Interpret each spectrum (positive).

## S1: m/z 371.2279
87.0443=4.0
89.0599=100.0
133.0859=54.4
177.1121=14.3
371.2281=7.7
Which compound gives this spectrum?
Ion formula C16H35O9+; adduct and structure open. Likely class: Organooxygen compounds. RT = 3.2 min.
Annotated peaks: 87.0443 = C4H7O2+; 89.0599 = C4H9O2+; 133.0859 = C6H13O3+; 177.1121 = C8H17O4+; 371.2281 = C16H35O9+ precursor

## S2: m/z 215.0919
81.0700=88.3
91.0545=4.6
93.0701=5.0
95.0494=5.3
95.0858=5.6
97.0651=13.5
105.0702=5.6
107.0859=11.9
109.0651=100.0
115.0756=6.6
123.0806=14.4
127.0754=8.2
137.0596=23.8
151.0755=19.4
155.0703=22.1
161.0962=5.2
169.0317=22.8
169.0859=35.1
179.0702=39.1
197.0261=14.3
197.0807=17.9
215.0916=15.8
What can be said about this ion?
Ion C10H15O5+, likely [M+H]+ of C10H14O5; structure open. RT = 3.2 min.
Annotated peaks: 81.0700 = C6H9+; 91.0545 = C7H7+; 93.0701 = C7H9+; 95.0494 = C6H7O+; 95.0858 = C7H11+; 97.0651 = C6H9O+; 105.0702 = C8H9+; 107.0859 = C8H11+; 109.0651 = C7H9O+; 115.0756 = C6H11O2+; 123.0806 = C8H11O+; 127.0754 = C7H11O2+; 137.0596 = C8H9O2+; 151.0755 = C9H11O2+; 155.0703 = C8H11O3+; 169.0859 = C9H13O3+; 179.0702 = C10H11O3+; 197.0807 = C10H13O4+; 215.0916 = C10H15O5+ precursor

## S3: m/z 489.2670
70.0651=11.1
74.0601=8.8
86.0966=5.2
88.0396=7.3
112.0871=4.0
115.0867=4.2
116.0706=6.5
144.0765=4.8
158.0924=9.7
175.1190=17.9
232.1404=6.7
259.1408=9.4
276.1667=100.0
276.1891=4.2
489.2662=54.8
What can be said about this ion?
Ion C20H37N6O8+, likely [M+H]+ of C20H36N6O8; structure open. RT = 3.2 min.
Annotated peaks: 70.0651 = C4H8N+; 74.0601 = C3H8NO+; 86.0966 = C5H12N+; 88.0396 = C3H6NO2+; 112.0871 = C5H10N3+; 115.0867 = C5H11N2O+; 116.0706 = C5H10NO2+; 144.0765 = C5H10N3O2+; 158.0924 = C6H12N3O2+; 175.1190 = C6H15N4O2+; 232.1404 = C8H18N5O3+; 259.1408 = C10H19N4O4+; 276.1667 = C10H22N5O4+; 489.2662 = C20H37N6O8+ precursor

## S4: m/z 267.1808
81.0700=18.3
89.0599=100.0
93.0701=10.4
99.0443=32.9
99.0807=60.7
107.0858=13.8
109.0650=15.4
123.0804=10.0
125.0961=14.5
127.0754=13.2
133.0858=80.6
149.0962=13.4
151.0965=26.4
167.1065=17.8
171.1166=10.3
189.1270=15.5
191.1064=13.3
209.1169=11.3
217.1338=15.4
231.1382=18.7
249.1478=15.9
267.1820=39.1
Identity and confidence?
Ion C12H27O6+, likely [M+H]+ of C12H26O6; structure open. RT = 3.2 min.
Annotated peaks: 81.0700 = C6H9+; 89.0599 = C4H9O2+; 93.0701 = C7H9+; 99.0443 = C5H7O2+; 99.0807 = C6H11O+; 107.0858 = C8H11+; 109.0650 = C7H9O+; 123.0804 = C8H11O+; 125.0961 = C8H13O+; 127.0754 = C7H11O2+; 133.0858 = C6H13O3+; 149.0962 = C10H13O+; 151.0965 = C6H15O4+; 167.1065 = C10H15O2+; 267.1820 = C12H27O6+ precursor

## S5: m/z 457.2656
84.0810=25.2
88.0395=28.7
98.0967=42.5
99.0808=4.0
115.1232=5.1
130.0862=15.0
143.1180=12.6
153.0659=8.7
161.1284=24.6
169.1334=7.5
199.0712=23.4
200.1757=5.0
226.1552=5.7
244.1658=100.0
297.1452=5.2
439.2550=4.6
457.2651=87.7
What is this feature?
Ion C21H37N4O7+, likely [M+H]+ of C21H36N4O7; structure open. RT = 3.3 min.
Annotated peaks: 84.0810 = C5H10N+; 88.0395 = C3H6NO2+; 98.0967 = C6H12N+; 99.0808 = C6H11O+; 115.1232 = C6H15N2+; 130.0862 = C6H12NO2+; 143.1180 = C7H15N2O+; 153.0659 = C7H9N2O2+; 161.1284 = C7H17N2O2+; 169.1334 = C9H17N2O+; 199.0712 = C8H11N2O4+; 200.1757 = C10H22N3O+; 226.1552 = C11H20N3O2+; 244.1658 = C11H22N3O3+; 297.1452 = C14H21N2O5+; 439.2550 = C21H35N4O6+; 457.2651 = C21H37N4O7+ precursor

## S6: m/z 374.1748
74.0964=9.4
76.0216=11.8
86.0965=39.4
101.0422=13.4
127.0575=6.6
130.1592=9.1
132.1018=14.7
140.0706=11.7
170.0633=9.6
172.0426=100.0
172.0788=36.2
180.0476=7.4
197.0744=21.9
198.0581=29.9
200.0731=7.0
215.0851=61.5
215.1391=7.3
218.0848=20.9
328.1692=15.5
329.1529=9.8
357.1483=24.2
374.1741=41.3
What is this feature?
Ion formula C16H28N3O5S+; adduct and structure open. Likely class: Carboxylic acids and derivatives. RT = 3.3 min.
Annotated peaks: 74.0964 = C4H12N+; 76.0216 = C2H6NS+; 86.0965 = C5H12N+; 101.0422 = C5H9S+; 127.0575 = C7H11S+; 130.1592 = C8H20N+; 132.1018 = C6H14NO2+; 140.0706 = C7H10NO2+; 170.0633 = C8H12NOS+; 172.0426 = C7H10NO2S+; 172.0788 = C8H14NOS+; 180.0476 = C9H10NOS+; 197.0744 = C9H13N2OS+; 198.0581 = C9H12NO2S+; 200.0731 = C9H14NO2S+; 215.0851 = C9H15N2O2S+; 215.1391 = C10H19N2O3+; 218.0848 = C9H16NO3S+; 328.1692 = C15H26N3O3S+; 329.1529 = C15H25N2O4S+; 357.1483 = C16H25N2O5S+; 374.1741 = C16H28N3O5S+ precursor

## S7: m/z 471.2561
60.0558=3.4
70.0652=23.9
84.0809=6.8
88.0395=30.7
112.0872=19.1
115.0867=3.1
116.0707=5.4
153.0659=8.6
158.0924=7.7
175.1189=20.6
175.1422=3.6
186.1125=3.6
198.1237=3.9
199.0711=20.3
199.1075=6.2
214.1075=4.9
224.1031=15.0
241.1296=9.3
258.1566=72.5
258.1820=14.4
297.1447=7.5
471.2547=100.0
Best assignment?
Ion formula C20H35N6O7+; adduct and structure open. This ion alone may not settle the call. RT = 3.3 min.
Annotated peaks: 70.0652 = C4H8N+; 84.0809 = C5H10N+; 88.0395 = C3H6NO2+; 112.0872 = C5H10N3+; 115.0867 = C5H11N2O+; 116.0707 = C5H10NO2+; 153.0659 = C7H9N2O2+; 158.0924 = C6H12N3O2+; 175.1189 = C6H15N4O2+; 186.1125 = C9H16NO3+; 198.1237 = C9H16N3O2+; 199.0711 = C8H11N2O4+; 199.1075 = C9H15N2O3+; 214.1075 = C10H16NO4+; 224.1031 = C10H14N3O3+; 241.1296 = C10H17N4O3+; 258.1566 = C10H20N5O3+; 258.1820 = C12H24N3O3+; 297.1447 = C14H21N2O5+; 471.2547 = C20H35N6O7+ precursor

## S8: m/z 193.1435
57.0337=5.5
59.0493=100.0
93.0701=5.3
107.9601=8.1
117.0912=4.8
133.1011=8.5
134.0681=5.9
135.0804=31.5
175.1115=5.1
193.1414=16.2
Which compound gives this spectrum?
Ion C9H21O4+, likely [M+H]+ of C9H20O4; structure open. Likely class: Organooxygen compounds. RT = 3.3 min.
Annotated peaks: 57.0337 = C3H5O+; 59.0493 = C3H7O+; 93.0701 = C7H9+; 117.0912 = C6H13O2+; 193.1414 = C9H21O4+ precursor
Ranked candidates for C9H20O4 [M+H]+: 2-[2-(2-hydroxypropoxy)propoxy]propan-1-ol, CC(O)COC(C)COC(C)CO, p=11%; not listed, p=89%

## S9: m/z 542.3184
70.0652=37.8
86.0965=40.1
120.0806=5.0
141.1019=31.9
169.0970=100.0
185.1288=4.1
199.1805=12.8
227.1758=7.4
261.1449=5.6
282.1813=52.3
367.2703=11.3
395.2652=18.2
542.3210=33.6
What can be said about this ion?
Ion C25H44N5O8+, likely [M+H]+ of C25H43N5O8; structure open. Likely class: Polypeptides. RT = 3.3 min.
Annotated peaks: 70.0652 = C4H8N+; 86.0965 = C5H12N+; 120.0806 = C8H10N+; 141.1019 = C7H13N2O+; 169.0970 = C8H13N2O2+; 185.1288 = C9H17N2O2+; 199.1805 = C11H23N2O+; 227.1758 = C12H23N2O2+; 261.1449 = C11H21N2O5+; 282.1813 = C14H24N3O3+; 542.3210 = C25H44N5O8+ precursor

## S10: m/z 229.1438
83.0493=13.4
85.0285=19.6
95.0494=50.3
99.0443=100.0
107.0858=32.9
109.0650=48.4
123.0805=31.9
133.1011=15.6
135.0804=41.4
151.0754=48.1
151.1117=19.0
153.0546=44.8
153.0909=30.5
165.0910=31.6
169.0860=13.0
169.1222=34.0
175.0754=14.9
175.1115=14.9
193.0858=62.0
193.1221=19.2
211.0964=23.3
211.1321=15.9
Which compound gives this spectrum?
Ion C12H21O4+, likely [M+H]+ of C12H20O4; structure open. RT = 3.3 min.
Annotated peaks: 83.0493 = C5H7O+; 85.0285 = C4H5O2+; 95.0494 = C6H7O+; 99.0443 = C5H7O2+; 107.0858 = C8H11+; 109.0650 = C7H9O+; 123.0805 = C8H11O+; 133.1011 = C10H13+; 135.0804 = C9H11O+; 151.0754 = C9H11O2+; 151.1117 = C10H15O+; 153.0909 = C9H13O2+; 165.0910 = C10H13O2+; 169.0860 = C9H13O3+; 169.1222 = C10H17O2+; 175.1115 = C12H15O+; 193.1221 = C12H17O2+; 211.1321 = C12H19O3+

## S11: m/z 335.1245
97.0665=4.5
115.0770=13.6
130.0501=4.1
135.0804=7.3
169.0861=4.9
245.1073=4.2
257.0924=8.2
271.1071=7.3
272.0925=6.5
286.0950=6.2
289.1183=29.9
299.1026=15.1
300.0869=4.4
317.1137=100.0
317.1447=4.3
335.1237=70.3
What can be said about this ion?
Ion C16H19N2O6+, likely [M+H]+ of C16H18N2O6; structure open. RT = 3.4 min.
Annotated peaks: 130.0501 = C5H8NO3+; 135.0804 = C9H11O+; 169.0861 = C9H13O3+; 257.0924 = C14H13N2O3+; 271.1071 = C15H15N2O3+; 272.0925 = C15H14NO4+; 289.1183 = C15H17N2O4+; 299.1026 = C16H15N2O4+; 300.0869 = C16H14NO5+; 317.1137 = C16H17N2O5+; 335.1237 = C16H19N2O6+ precursor

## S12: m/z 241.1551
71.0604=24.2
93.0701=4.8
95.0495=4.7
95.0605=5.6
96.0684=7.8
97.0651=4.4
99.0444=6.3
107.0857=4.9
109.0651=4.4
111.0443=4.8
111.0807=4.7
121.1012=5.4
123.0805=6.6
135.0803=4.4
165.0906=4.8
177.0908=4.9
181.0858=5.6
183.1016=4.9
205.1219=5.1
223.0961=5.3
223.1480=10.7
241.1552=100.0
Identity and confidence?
Ion formula C12H21N2O3+; adduct and structure open. RT = 3.4 min.
Annotated peaks: 71.0604 = C3H7N2+; 93.0701 = C7H9+; 95.0495 = C6H7O+; 95.0605 = C5H7N2+; 97.0651 = C6H9O+; 99.0444 = C5H7O2+; 107.0857 = C8H11+; 109.0651 = C7H9O+; 111.0443 = C6H7O2+; 111.0807 = C7H11O+; 121.1012 = C9H13+; 123.0805 = C8H11O+; 135.0803 = C9H11O+; 165.0906 = C10H13O2+; 177.0908 = C11H13O2+; 181.0858 = C10H13O3+; 183.1016 = C10H15O3+; 241.1552 = C12H21N2O3+ precursor

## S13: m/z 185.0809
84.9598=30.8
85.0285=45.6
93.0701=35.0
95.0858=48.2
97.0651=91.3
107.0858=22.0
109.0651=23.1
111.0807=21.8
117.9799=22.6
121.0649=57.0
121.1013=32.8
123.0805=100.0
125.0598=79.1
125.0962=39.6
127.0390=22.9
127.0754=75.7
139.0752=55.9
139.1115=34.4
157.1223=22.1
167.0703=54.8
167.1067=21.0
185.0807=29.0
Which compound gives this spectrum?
Ion formula C9H13O4+; adduct and structure open. RT = 3.4 min.
Annotated peaks: 85.0285 = C4H5O2+; 93.0701 = C7H9+; 95.0858 = C7H11+; 97.0651 = C6H9O+; 107.0858 = C8H11+; 109.0651 = C7H9O+; 111.0807 = C7H11O+; 121.0649 = C8H9O+; 123.0805 = C8H11O+; 125.0598 = C7H9O2+; 127.0390 = C6H7O3+; 127.0754 = C7H11O2+; 139.0752 = C8H11O2+; 167.0703 = C9H11O3+; 185.0807 = C9H13O4+ precursor

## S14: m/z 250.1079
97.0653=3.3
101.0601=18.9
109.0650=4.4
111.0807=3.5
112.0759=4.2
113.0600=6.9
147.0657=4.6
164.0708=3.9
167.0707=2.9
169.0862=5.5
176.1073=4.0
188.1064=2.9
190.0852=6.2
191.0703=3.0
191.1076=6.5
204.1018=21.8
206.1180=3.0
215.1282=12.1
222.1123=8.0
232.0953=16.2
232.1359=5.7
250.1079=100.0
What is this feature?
Ion formula C13H16NO4+; adduct and structure open. RT = 3.4 min.
Annotated peaks: 97.0653 = C6H9O+; 101.0601 = C5H9O2+; 109.0650 = C7H9O+; 111.0807 = C7H11O+; 112.0759 = C6H10NO+; 113.0600 = C6H9O2+; 147.0657 = C6H11O4+; 164.0708 = C9H10NO2+; 167.0707 = C9H11O3+; 169.0862 = C9H13O3+; 176.1073 = C11H14NO+; 188.1064 = C12H14NO+; 191.0703 = C11H11O3+; 191.1076 = C12H15O2+; 204.1018 = C12H14NO2+; 206.1180 = C12H16NO2+; 222.1123 = C12H16NO3+; 250.1079 = C13H16NO4+ precursor

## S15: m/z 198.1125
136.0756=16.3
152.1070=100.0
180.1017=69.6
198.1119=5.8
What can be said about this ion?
Ion C10H16NO3+, likely [M+H]+ of C10H15NO3; structure open. RT = 3.4 min.
Annotated peaks: 136.0756 = C8H10NO+; 152.1070 = C9H14NO+; 180.1017 = C10H14NO2+; 198.1119 = C10H16NO3+ precursor

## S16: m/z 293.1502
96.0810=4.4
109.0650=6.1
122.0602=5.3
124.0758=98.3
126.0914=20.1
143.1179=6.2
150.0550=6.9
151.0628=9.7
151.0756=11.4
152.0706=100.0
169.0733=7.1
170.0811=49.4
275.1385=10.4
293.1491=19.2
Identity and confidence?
Ion formula C15H21N2O4+; adduct and structure open. RT = 3.5 min.
Annotated peaks: 96.0810 = C6H10N+; 109.0650 = C7H9O+; 122.0602 = C7H8NO+; 124.0758 = C7H10NO+; 126.0914 = C7H12NO+; 143.1179 = C7H15N2O+; 150.0550 = C8H8NO2+; 151.0756 = C9H11O2+; 152.0706 = C8H10NO2+; 170.0811 = C8H12NO3+; 275.1385 = C15H19N2O3+; 293.1491 = C15H21N2O4+ precursor

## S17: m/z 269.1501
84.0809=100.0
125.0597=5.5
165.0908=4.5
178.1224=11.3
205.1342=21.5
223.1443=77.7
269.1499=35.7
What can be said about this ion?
Ion C13H21N2O4+, likely [M+H]+ of C13H20N2O4; structure open. Likely class: Carboxylic acids and derivatives. RT = 3.5 min.
Annotated peaks: 84.0809 = C5H10N+; 125.0597 = C7H9O2+; 165.0908 = C10H13O2+; 178.1224 = C11H16NO+; 205.1342 = C12H17N2O+; 223.1443 = C12H19N2O2+; 269.1499 = C13H21N2O4+ precursor
Ranked candidates for C13H20N2O4 [M+H]+: C#CC1CCOC1C(=O)NCCCCC(N)C(=O)O, p=10%; not listed, p=90%

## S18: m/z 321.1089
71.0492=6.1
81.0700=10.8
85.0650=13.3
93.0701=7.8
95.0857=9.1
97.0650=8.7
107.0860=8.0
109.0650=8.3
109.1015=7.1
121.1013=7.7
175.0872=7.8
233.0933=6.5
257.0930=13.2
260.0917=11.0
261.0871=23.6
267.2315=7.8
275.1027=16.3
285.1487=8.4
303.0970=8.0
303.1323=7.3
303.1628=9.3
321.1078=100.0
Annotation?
Ion formula C15H17N2O6+; adduct and structure open. RT = 3.5 min.
Annotated peaks: 71.0492 = C4H7O+; 81.0700 = C6H9+; 85.0650 = C5H9O+; 93.0701 = C7H9+; 95.0857 = C7H11+; 97.0650 = C6H9O+; 107.0860 = C8H11+; 109.0650 = C7H9O+; 109.1015 = C8H13+; 121.1013 = C9H13+; 175.0872 = C10H11N2O+; 233.0933 = C12H13N2O3+; 257.0930 = C14H13N2O3+; 260.0917 = C14H14NO4+; 261.0871 = C13H13N2O4+; 275.1027 = C14H15N2O4+; 303.0970 = C15H15N2O5+; 321.1078 = C15H17N2O6+ precursor

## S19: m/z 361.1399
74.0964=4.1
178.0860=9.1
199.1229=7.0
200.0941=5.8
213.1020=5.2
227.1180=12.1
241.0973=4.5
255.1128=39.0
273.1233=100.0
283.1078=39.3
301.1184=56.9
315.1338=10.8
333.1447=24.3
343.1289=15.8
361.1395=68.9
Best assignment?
Ion C18H21N2O6+, likely [M+H]+ of C18H20N2O6; structure open. RT = 3.5 min.
Annotated peaks: 74.0964 = C4H12N+; 178.0860 = C10H12NO2+; 199.1229 = C13H15N2+; 213.1020 = C13H13N2O+; 227.1180 = C14H15N2O+; 241.0973 = C14H13N2O2+; 255.1128 = C15H15N2O2+; 273.1233 = C15H17N2O3+; 283.1078 = C16H15N2O3+; 301.1184 = C16H17N2O4+; 315.1338 = C17H19N2O4+; 333.1447 = C17H21N2O5+; 343.1289 = C18H19N2O5+; 361.1395 = C18H21N2O6+ precursor
Ranked candidates for C18H20N2O6 [M+H]+: CC1=C(CCC(=O)O)C(=Cc2[nH]c(C=O)c(C)c2CCC(=O)O)NC1=O (in silico), p=9%; Cc1c(-c2[nH]c(C=O)c(CCC(=O)O)c2C)[nH]c(C=O)c1CCC(=O)O (in silico), p=3%; Cc1c(C=O)[nH]c(-c2[nH]c(C=O)c(C)c2CCC(=O)O)c1CCC(=O)O (in silico), p=3%; not listed, p=85%

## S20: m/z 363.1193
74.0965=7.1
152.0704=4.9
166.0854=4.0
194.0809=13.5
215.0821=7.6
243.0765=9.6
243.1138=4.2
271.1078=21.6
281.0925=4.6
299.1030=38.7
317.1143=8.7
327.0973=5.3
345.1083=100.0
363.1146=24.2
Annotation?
Ion C17H19N2O7+, likely [M+H]+ of C17H18N2O7; structure open. RT = 3.6 min.
Annotated peaks: 74.0965 = C4H12N+; 152.0704 = C8H10NO2+; 166.0854 = C9H12NO2+; 194.0809 = C10H12NO3+; 215.0821 = C12H11N2O2+; 243.0765 = C13H11N2O3+; 243.1138 = C14H15N2O2+; 271.1078 = C15H15N2O3+; 281.0925 = C16H13N2O3+; 299.1030 = C16H15N2O4+; 317.1143 = C16H17N2O5+; 327.0973 = C17H15N2O5+; 345.1083 = C17H17N2O6+; 363.1146 = C17H19N2O7+ precursor

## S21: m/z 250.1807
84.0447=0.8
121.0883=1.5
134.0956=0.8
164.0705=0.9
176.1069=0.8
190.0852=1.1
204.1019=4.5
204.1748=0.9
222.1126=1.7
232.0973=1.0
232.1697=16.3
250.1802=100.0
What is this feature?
Ion formula C15H24NO2+; adduct and structure open. RT = 3.6 min.
Annotated peaks: 84.0447 = C4H6NO+; 134.0956 = C9H12N+; 164.0705 = C9H10NO2+; 176.1069 = C11H14NO+; 204.1748 = C14H22N+; 232.1697 = C15H22NO+; 250.1802 = C15H24NO2+ precursor
Ranked candidates for C15H23NO2 [M+H]+: 5-(4,4-dimethylpiperidin-1-yl)-2-(1-hydroxyethyl)phenol, CC(O)c1ccc(N2CCC(C)(C)CC2)cc1O, p=6%; Nupharolutine, CC1CCC(c2ccoc2)N2CC(C)(O)CCC12, p=4%; not listed, p=90%

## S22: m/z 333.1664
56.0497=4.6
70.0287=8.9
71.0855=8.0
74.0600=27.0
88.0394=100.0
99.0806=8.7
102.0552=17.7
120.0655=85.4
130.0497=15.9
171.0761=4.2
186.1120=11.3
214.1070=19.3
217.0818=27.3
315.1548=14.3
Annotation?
Ion C14H25N2O7+, likely [M+H]+ of C14H24N2O7; structure open. Likely class: Carboxylic acids and derivatives. RT = 3.7 min.
Annotated peaks: 56.0497 = C3H6N+; 70.0287 = C3H4NO+; 71.0855 = C5H11+; 74.0600 = C3H8NO+; 88.0394 = C3H6NO2+; 99.0806 = C6H11O+; 102.0552 = C4H8NO2+; 120.0655 = C4H10NO3+; 130.0497 = C5H8NO3+; 171.0761 = C7H11N2O3+; 186.1120 = C9H16NO3+; 214.1070 = C10H16NO4+; 217.0818 = C8H13N2O5+; 315.1548 = C14H23N2O6+
Ranked candidates for C14H24N2O7 [M+H]+: CCCCCC(=O)NC(CC(=O)O)C(=O)NC(C(=O)O)C(C)O (in silico), p=19%; not listed, p=81%

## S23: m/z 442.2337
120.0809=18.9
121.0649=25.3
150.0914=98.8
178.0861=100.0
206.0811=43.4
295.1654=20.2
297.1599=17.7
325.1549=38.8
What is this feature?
Ion C24H32N3O5+, likely [M+H]+ of C24H31N3O5; structure open. Likely class: Carboxylic acids and derivatives. RT = 3.7 min.
Annotated peaks: 120.0809 = C8H10N+; 121.0649 = C8H9O+; 150.0914 = C9H12NO+; 178.0861 = C10H12NO2+; 206.0811 = C11H12NO3+; 295.1654 = C15H23N2O4+; 297.1599 = C18H21N2O2+; 325.1549 = C19H21N2O3+

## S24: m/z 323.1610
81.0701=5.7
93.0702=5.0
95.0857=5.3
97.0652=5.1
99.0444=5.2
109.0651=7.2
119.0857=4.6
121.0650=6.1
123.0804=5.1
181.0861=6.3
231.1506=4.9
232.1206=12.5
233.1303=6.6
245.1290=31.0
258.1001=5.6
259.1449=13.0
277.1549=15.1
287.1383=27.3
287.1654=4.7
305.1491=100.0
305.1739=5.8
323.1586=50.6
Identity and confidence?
Ion formula probably C16H23N2O5+. RT = 3.7 min.
Annotated peaks: 81.0701 = C6H9+; 93.0702 = C7H9+; 95.0857 = C7H11+; 97.0652 = C6H9O+; 99.0444 = C5H7O2+; 109.0651 = C7H9O+; 119.0857 = C9H11+; 121.0650 = C8H9O+; 123.0804 = C8H11O+; 181.0861 = C10H13O3+; 232.1206 = C13H16N2O2+•; 245.1290 = C14H17N2O2+; 259.1449 = C15H19N2O2+; 277.1549 = C15H21N2O3+; 287.1383 = C16H19N2O3+; 305.1491 = C16H21N2O4+; 323.1586 = C16H23N2O5+ precursor

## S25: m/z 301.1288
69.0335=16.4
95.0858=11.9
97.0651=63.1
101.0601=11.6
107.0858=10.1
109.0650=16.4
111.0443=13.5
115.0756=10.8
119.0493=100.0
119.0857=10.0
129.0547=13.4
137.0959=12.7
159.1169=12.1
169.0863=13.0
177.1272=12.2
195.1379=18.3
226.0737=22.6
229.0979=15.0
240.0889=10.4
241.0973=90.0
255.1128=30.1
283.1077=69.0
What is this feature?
Ion C14H21O7+, likely [M+H]+ of C14H20O7; structure open. Likely class: Benzene and substituted derivatives. RT = 3.8 min.
Annotated peaks: 69.0335 = C4H5O+; 95.0858 = C7H11+; 97.0651 = C6H9O+; 101.0601 = C5H9O2+; 107.0858 = C8H11+; 109.0650 = C7H9O+; 111.0443 = C6H7O2+; 115.0756 = C6H11O2+; 119.0493 = C8H7O+; 119.0857 = C9H11+; 129.0547 = C6H9O3+; 137.0959 = C9H13O+; 159.1169 = C12H15+; 169.0863 = C9H13O3+; 177.1272 = C12H17O+; 195.1379 = C12H19O2+
Ranked candidates for C14H20O7 [M+H]+: Cc1ccc(C(=O)OCC(O)C(O)C(O)C(O)CO)cc1, p=24%; Cc1ccccc1C(=O)OCC(O)C(O)C(O)C(O)CO, p=8%; not listed, p=68%

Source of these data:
Organism listed for the study: Cyanobacteria
MS platform: Q Exactive
Study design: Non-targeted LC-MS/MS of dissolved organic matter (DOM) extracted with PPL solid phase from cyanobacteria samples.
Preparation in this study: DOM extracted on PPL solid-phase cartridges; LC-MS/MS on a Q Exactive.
Material: dissolved organic matter PPL extract
Extract: PPL solid phase extraction
Title: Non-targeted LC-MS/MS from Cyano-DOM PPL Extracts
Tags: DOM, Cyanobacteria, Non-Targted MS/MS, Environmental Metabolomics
